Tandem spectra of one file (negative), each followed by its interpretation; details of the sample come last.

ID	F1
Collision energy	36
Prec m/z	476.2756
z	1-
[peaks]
140.0109, 127 = C2H7NO4P-
196.0363, 130 = C5H11NO5P-
214.0462, 56 = C5H13NO6P-
224.0640, 92
253.2146, 278 = C16H29O2-
254.2191, 70
255.2303, 999 = C16H31O2-
279.2304, 578 = C18H31O2-
280.2347, 175
281.2451, 115 = C18H33O2-
//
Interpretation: Fragments are those of a lysophosphatidylethanolamine. Mass fits LPE 18:2, C23H44NO7P, as [M-H]-. Elutes at 8.7 min.

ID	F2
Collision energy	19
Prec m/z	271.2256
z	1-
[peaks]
168.8685, 49
212.0625, 44
223.2034, 89
225.1976, 209
225.2214, 999 = C15H29O- (loss of CH2O2)
226.1833, 64
226.2248, 178
252.9869, 52
254.2227, 49
271.2256, 569 = C16H31O3- precursor
//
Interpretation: Composition C16H31O3-; not identified further. Estimated probability 1.00. Elutes at 8.7 min.

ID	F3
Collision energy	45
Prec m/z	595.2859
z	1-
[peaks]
102.9546, 94
152.9937, 821 = C3H6O5P-
241.0098, 321 = C6H10O8P-
242.0147, 102
279.1815, 71
279.2302, 999 = C18H31O2-
280.2343, 273
315.0483, 114 = C16H11O7-
338.9882, 46
350.9824, 47
//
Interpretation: LPI 18:2, C27H49O12P, [M-H]-; lysophosphatidylinositol by its class-specific fragments. Elutes at 8.8 min.

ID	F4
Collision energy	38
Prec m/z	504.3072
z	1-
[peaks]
152.9944, 52 = C3H6O5P-
168.0398, 50
224.0673, 200 = C7H15NO5P-
279.2318, 999 = C18H31O2-
280.2331, 183
281.2460, 150 = C18H33O2-
//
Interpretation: Likely formula C25H48NO7P ([M-H]-, ion C25H47NO7P-). Estimated probability 0.95. Elutes at 8.9 min.
Ranked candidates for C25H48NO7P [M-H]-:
- CCCCCC=CCC=CCCCCCCCC(=O)OCC(O)COP(=O)(O)OCCN(C)C (in silico), p=13%
- CCCCCC=CCC=CCCCCCCCC(=O)OC(CO)COP(=O)(O)OCCN(C)C, p=13%
- other, p=74%

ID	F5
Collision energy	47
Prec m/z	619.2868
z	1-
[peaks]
152.9935, 999
153.9927, 104
222.9960, 72
241.0095, 554 = C6H10O8P-
241.9983, 71
242.0144, 65
303.2306, 366 = C20H31O2-
304.2332, 64
305.2477, 102 = C20H33O2-
315.0409, 100
//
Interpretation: Level 3: LPI 20:4 | C29H49O12P | [M-H]-. Elutes at 8.9 min.

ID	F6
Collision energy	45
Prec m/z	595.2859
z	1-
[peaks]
152.9946, 823 = C3H6O5P-
153.9984, 62
241.0095, 382 = C6H10O8P-
243.0171, 43
279.2310, 999 = C18H31O2-
280.2345, 403
281.2421, 55
315.0435, 51
433.9285, 53
//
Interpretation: LPI 18:2, C27H49O12P, [M-H]-; lysophosphatidylinositol by its class-specific fragments. Elutes at 8.9 min.

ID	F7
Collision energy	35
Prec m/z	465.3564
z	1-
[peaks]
279.2219, 356
349.2715, 519 = C22H37O3-
403.3546, 466 = C27H47O2- (loss of CH2O3)
405.3354, 411 = C26H45O3- (loss of C2H4O2)
421.3653, 999 = C27H49O3- (loss of CO2)
431.3537, 355
447.3441, 952 = C28H47O4- (loss of H2O)
448.3486, 498
449.3611, 360
465.3553, 532 = C28H49O5- precursor
//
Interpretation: Tentative composition C28H49O5-. Estimated probability 0.82. Elutes at 9.7 min.

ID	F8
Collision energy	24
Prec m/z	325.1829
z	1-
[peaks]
149.0961, 87 = C10H13O-
183.0116, 357 = C8H7O3S-
184.0183, 95 = C8H8O3S-•
186.0045, 28
197.0252, 79 = C9H9O3S-
198.0344, 24
225.0171, 34
257.9813, 27
284.9868, 41
325.1807, 999 = C18H29O3S- precursor
//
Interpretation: Likely formula C18H30O3S ([M-H]-, ion C18H29O3S-). Estimated probability 0.99. Elutes at 9.7 min.
Ranked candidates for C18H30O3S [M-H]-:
- Dodecylbenzenesulfonic acid, CCCCCCCCCCCCc1ccc(S(=O)(=O)O)cc1, p=24%
- 4-dodecan-3-ylbenzenesulfonic acid, CCCCCCCCCC(CC)c1ccc(S(=O)(=O)O)cc1, p=6%
- 2-dodecylbenzenesulfonic acid, CCCCCCCCCCCCc1ccccc1S(=O)(=O)O, p=4%
- other, p=66%

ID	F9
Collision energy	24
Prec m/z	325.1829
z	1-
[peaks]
149.0695, 37
149.0950, 68 = C10H13O-
155.9836, 50
183.0114, 512 = C8H7O3S-
183.9932, 45
184.0179, 285 = C8H8O3S-•
197.0269, 125 = C9H9O3S-
200.0121, 39
267.0059, 39
325.1808, 999 = C18H29O3S- precursor
//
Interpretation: Likely formula C18H30O3S ([M-H]-, ion C18H29O3S-). Estimated probability 1.00. Elutes at 9.9 min.
Ranked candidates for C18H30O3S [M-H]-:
- Dodecylbenzenesulfonic acid, CCCCCCCCCCCCc1ccc(S(=O)(=O)O)cc1, p=24%
- 2-dodecylbenzenesulfonic acid, CCCCCCCCCCCCc1ccccc1S(=O)(=O)O, p=3%
- other, p=73%

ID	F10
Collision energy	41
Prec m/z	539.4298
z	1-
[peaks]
141.1267, 83 = C9H17O-
155.1066, 87 = C9H15O2-
179.1794, 104 = C13H23-
259.1882, 87 = C14H27O4-
297.2412, 191 = C18H33O3-
315.2524, 999 = C18H35O4-
316.2568, 205
317.2615, 83
521.4189, 91 = C32H57O5- (loss of H2O)
539.4276, 105 = C32H59O6- precursor
//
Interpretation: Likely formula C32H60O6 ([M-H]-, ion C32H59O6-). Likely class: Fatty Acyls. Estimated probability 0.93. Elutes at 10.0 min.

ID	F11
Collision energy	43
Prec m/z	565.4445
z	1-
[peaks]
171.1027, 289
251.1989, 825 = C16H27O2-
279.2308, 343 = C18H31O2-
283.2624, 260 = C18H35O2-
297.2426, 637 = C18H33O3-
313.2356, 339 = C18H33O4-
315.2517, 999 = C18H35O4-
531.4397, 341
548.4391, 261 = C34H60O5-•
549.4478, 523
//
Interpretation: Tentative composition C34H61O6-. Estimated probability 0.59. Elutes at 10.1 min.

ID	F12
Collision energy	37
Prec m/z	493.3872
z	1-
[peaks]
141.1276, 346 = C9H17O-
169.1578, 716 = C11H21O-
179.1446, 334
197.1520, 382 = C12H21O2-
215.1624, 632 = C12H23O3-
269.2096, 446 = C16H29O3-
271.2263, 434 = C16H31O3-
279.2309, 996 = C18H31O2-
297.2406, 999 = C18H33O3-
477.3930, 440
//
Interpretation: Best formula C30H54O5 as [M-H]-; not identified further. Elutes at 10.2 min.

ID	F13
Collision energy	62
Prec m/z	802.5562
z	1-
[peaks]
168.0416, 178 = C4H11NO4P-
224.0676, 55 = C7H15NO5P-
255.2310, 538 = C16H31O2-
256.2340, 53
279.1805, 46 = C13H27O6-
279.2319, 999 = C18H31O2-
280.2333, 165
281.2455, 146 = C18H33O2-
303.2321, 82 = C20H31O2-
304.2359, 41
//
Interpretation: [M+HCOO]- of PC 34:2, C42H80NO8P. Estimated probability 0.93. Elutes at 10.9 min.

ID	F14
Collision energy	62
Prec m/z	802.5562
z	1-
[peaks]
168.0401, 83
224.0699, 76 = C14H10NO2-
255.2309, 535 = C16H31O2-
256.2347, 63
279.2309, 999 = C18H31O2-
280.2354, 184
281.2443, 184
303.2328, 76
305.2434, 56
//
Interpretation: [M+HCOO]- of PC 34:2, C42H80NO8P. Estimated probability 0.94. Elutes at 11.1 min.

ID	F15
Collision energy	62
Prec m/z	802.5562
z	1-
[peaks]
168.0421, 124 = C4H11NO4P-
224.0593, 73
255.2312, 511 = C16H31O2-
256.2334, 87
279.2313, 999 = C18H31O2-
280.2343, 270
281.2474, 574 = C18H33O2-
282.2501, 96
303.2299, 151 = C20H31O2-
305.2443, 78 = C20H33O2-
//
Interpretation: [M+HCOO]- of PC 34:2, C42H80NO8P. Estimated probability 0.93. Elutes at 11.2 min.

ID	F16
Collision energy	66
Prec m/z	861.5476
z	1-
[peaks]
152.9933, 226
222.9993, 108 = C6H8O7P-
241.0101, 366 = C6H10O8P-
242.0148, 75
279.2308, 862 = C18H31O2-
280.2349, 158
281.2456, 249 = C18H33O2-
283.2626, 999 = C18H35O2-
284.2611, 156
315.0500, 76 = C16H11O7-
//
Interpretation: phosphatidylinositol; PI 18:0_18:2; C45H83O13P; [M-H]-. Elutes at 11.3 min.

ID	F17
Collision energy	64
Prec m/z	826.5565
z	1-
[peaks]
168.0409, 689 = C4H11NO4P-
224.0708, 133 = C14H10NO2-
255.2302, 999 = C16H31O2-
256.2319, 131
279.2307, 862 = C18H31O2-
281.2459, 207 = C18H33O2-
283.2626, 182 = C18H35O2-
303.2308, 551 = C20H31O2-
304.2318, 133
305.2454, 590 = C20H33O2-
//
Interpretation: Composition C45H81NO10P-; not identified further. Estimated probability 0.96. Elutes at 11.3 min.

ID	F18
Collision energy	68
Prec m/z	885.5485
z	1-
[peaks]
152.9942, 257 = C3H6O5P-
223.0002, 87 = C6H8O7P-
241.0112, 524
242.0053, 44
283.2149, 51
283.2625, 999 = C18H35O2-
284.2645, 205
297.0382, 41 = C16H9O6-
303.2290, 344 = C20H31O2-
305.2449, 106 = C20H33O2-
//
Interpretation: PI 18:0_20:4, C47H83O13P, [M-H]-; phosphatidylinositol by its class-specific fragments. Elutes at 11.4 min.

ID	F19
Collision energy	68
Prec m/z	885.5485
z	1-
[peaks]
107.0498, 67 = C7H7O-
152.9946, 325 = C3H6O5P-
222.9961, 97
241.0089, 554 = C6H10O8P-
259.0211, 117 = C6H12O9P-
283.2626, 999 = C18H35O2-
284.2645, 211
303.2303, 340 = C20H31O2-
304.2325, 71
305.2448, 209 = C20H33O2-
//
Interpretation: Head-group and chain ions give phosphatidylinositol: PI 18:0_20:4, C47H83O13P, [M-H]-. Elutes at 11.6 min.

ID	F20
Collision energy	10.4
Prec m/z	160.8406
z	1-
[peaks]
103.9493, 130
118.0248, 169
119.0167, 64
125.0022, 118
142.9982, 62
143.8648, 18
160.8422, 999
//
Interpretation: No annotation. Elutes at 14.2 min.

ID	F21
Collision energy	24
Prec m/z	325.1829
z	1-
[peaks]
149.0960, 34 = C10H13O-
169.9993, 33
183.0108, 548 = C8H7O3S-
184.0103, 93
185.0068, 59
197.0247, 35
240.9824, 52
246.9973, 34
286.9844, 32
325.1827, 999 = C18H29O3S- precursor
//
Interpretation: Likely formula C18H30O3S ([M-H]-, ion C18H29O3S-). Likely class: Benzene and substituted derivatives. Estimated probability 0.92. Elutes at 16.5 min.
Ranked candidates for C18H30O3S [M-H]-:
- 4-dodecan-3-ylbenzenesulfonic acid, CCCCCCCCCC(CC)c1ccc(S(=O)(=O)O)cc1, p=8%
- Dodecylbenzenesulfonic acid, CCCCCCCCCCCCc1ccc(S(=O)(=O)O)cc1, p=4%
- other, p=88%

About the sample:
Source: Homo sapiens
Acquired on: Agilent 6550 QTOF
Study design: Case-control metabolomics of follicular fluid from women undergoing IVF, comparing women with unexplained infertility to controls whose male partners had abnormal semen parameters. Samples were analysed by HILIC and reversed-phase LC-MS/MS in positive and negative modes.
Material: follicular fluid
Method: RPLC negative mode
This injection: sample source: Follicular fluid; fertility status: Control
Study: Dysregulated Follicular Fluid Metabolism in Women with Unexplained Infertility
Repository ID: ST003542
